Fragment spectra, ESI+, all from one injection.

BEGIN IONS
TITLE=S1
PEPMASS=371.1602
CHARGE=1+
127.087 100 C6H11N2O+
187.074 83
326.140 73 C19H20NO4+ (loss of CH3NO)
215.066 69 C8H11N2O5+
298.148 52 C18H20NO3+ (loss of C2H3NO2)
327.140 51
243.063 48
185.061 46 C12H9O2+
299.148 46
143.091 39
131.094 36
156.911 36
95.900 34
158.075 34
159.078 32 C6H11N2O3+
161.143 32
162.923 31
242.073 31
272.095 31
133.062 30 C4H9N2O3+
103.049 29 C3H7N2O2+
355.165 29
END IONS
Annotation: Composition C20H23N2O5+; not identified further. Eluted at 235 s.

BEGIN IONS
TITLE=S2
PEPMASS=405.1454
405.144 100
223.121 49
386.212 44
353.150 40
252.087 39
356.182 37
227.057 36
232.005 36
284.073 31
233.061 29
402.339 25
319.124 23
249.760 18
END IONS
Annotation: Unknown. Eluted at 265 s.

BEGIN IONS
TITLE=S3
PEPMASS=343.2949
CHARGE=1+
240.232 100 C15H30NO+
183.178 24
209.180 14
197.184 12
241.237 12
291.151 10
212.927 10
160.918 9
165.157 9
253.140 9
95.087 8 C7H11+
155.089 7
176.880 7
241.299 6
159.042 5
240.274 4
156.072 3
240.907 3
END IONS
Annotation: Composition C19H39N2O3+; not identified further. Eluted at 292 s.

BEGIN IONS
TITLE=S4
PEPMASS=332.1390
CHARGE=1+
273.104 100 C18H13N2O+ (loss of C2H5NO)
230.084 75
258.079 59
291.111 56 C18H15N2O2+ (loss of C2H3N)
229.075 40 C16H9N2+
274.121 26 C19H16NO+ (loss of CH2N2O)
292.116 25
242.092 23 C13H12N3O2+ (loss of C7H6)
175.818 15
256.107 15 C14H14N3O2+ (loss of C6H4)
263.986 15
250.086 14 C16H12NO2+ (loss of C4H6N2)
272.097 14
210.873 14
243.081 14 C18H11O+ (loss of C2H7N3O)
245.292 14
319.134 14
231.089 13
293.128 12 C18H17N2O2+ (loss of C2HN)
185.201 12
275.108 12 C19H15O2+ (loss of CH3N3)
286.113 12
END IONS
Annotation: Composition C20H18N3O2+; not identified further. Eluted at 320 s.

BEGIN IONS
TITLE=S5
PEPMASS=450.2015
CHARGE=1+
302.105 100 C16H16NO5+
333.121 83 C20H17N2O3+
303.115 58
273.102 31 C18H13N2O+
351.135 20 C20H19N2O4+ (loss of C5H9NO)
318.100 19
360.137 18 C21H18N3O3+ (loss of C4H10O2)
379.133 16
301.093 16
274.115 16
259.086 15 C17H11N2O+
304.114 14 C23H14N+
353.133 14 C23H17N2O2+ (loss of C2H11NO3)
287.086 13
361.125 13
303.081 12
362.116 11 C20H16N3O4+ (loss of C5H12O)
186.014 11 C5H4N3O5+
334.122 11
229.827 10
292.099 10 C18H14NO3+
254.955 10
END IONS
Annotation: Ion C25H28N3O5+, likely [M+H]+ of C25H27N3O5; structure open. Eluted at 322 s.
Ranked candidates for C25H27N3O5 [M+H]+: COc1cc(-c2nc(C(=O)NC(C)(C)CO)cc3c2[nH]c2ccccc23)cc(OC)c1OC (in silico): 0.19 | COCCCNC(=O)c1cc2c([nH]c3ccccc32)c(-c2cc(OC)c(OC)c(OC)c2)n1 (in silico): 0.05 | other: 0.76

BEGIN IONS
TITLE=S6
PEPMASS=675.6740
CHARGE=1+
338.343 100 C22H44NO+
321.317 48 C22H41O+
303.306 32 C22H39+
339.347 27
149.135 20 C11H17+
322.319 14
114.092 14 C6H12NO+
135.117 13 C10H15+
163.148 11 C12H19+
121.102 9 C9H13+
125.096 9 C8H13O+
198.187 9 C12H24NO+
167.144 8 C11H19O+
139.115 8
170.153 8 C10H20NO+
111.117 8 C8H15+
177.163 8 C13H21+
128.106 7 C7H14NO+
304.309 7
109.103 7 C8H13+
150.138 7
139.150 7 C10H19+
END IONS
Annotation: Composition C44H87N2O2+; not identified further. Likely class: Fatty Acyls. Eluted at 497 s.

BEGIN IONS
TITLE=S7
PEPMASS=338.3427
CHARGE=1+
135.117 100 C10H15+
109.101 83 C8H13+
107.085 82 C8H11+
114.092 66 C6H12NO+
95.087 57 C7H11+
149.131 47 C11H17+
111.117 45 C8H15+
97.067 44 C6H9O+
111.080 43 C7H11O+
121.102 42 C9H13+
100.077 42 C5H10NO+
296.332 40 C20H42N+ (loss of C2H2O)
122.105 38
97.104 38
137.132 34 C10H17+
115.116 26
177.160 25
338.341 24 C22H44NO+ precursor
167.147 23
321.316 21 C22H41O+ (loss of NH3)
163.152 21
209.180 20
END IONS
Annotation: Composition C22H44NO+; not identified further. Likely class: Fatty Acyls. Eluted at 498 s.

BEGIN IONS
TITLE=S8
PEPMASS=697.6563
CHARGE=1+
360.327 100
311.296 23 C20H39O2+
361.331 10
362.327 7
297.760 6
113.075 6
184.108 6
142.139 6
694.455 6
312.297 6
261.039 5
313.302 5
653.297 5
656.179 5
302.006 5
360.432 5
357.134 4
695.451 4
113.128 4
184.884 4
280.896 4
363.086 4
END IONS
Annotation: Composition C44H86N2NaO2+; not identified further. Another ion of the same compound would help confirm this. Eluted at 498 s.

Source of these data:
Mass spectrometer: maXis
This injection: run type: standard; method: Bruker maXis qTOF, positive ESI, C18 reversed phase LC-MS/MS; material: natural product library compound MLS001049035
Title: NIH Natural Products Library
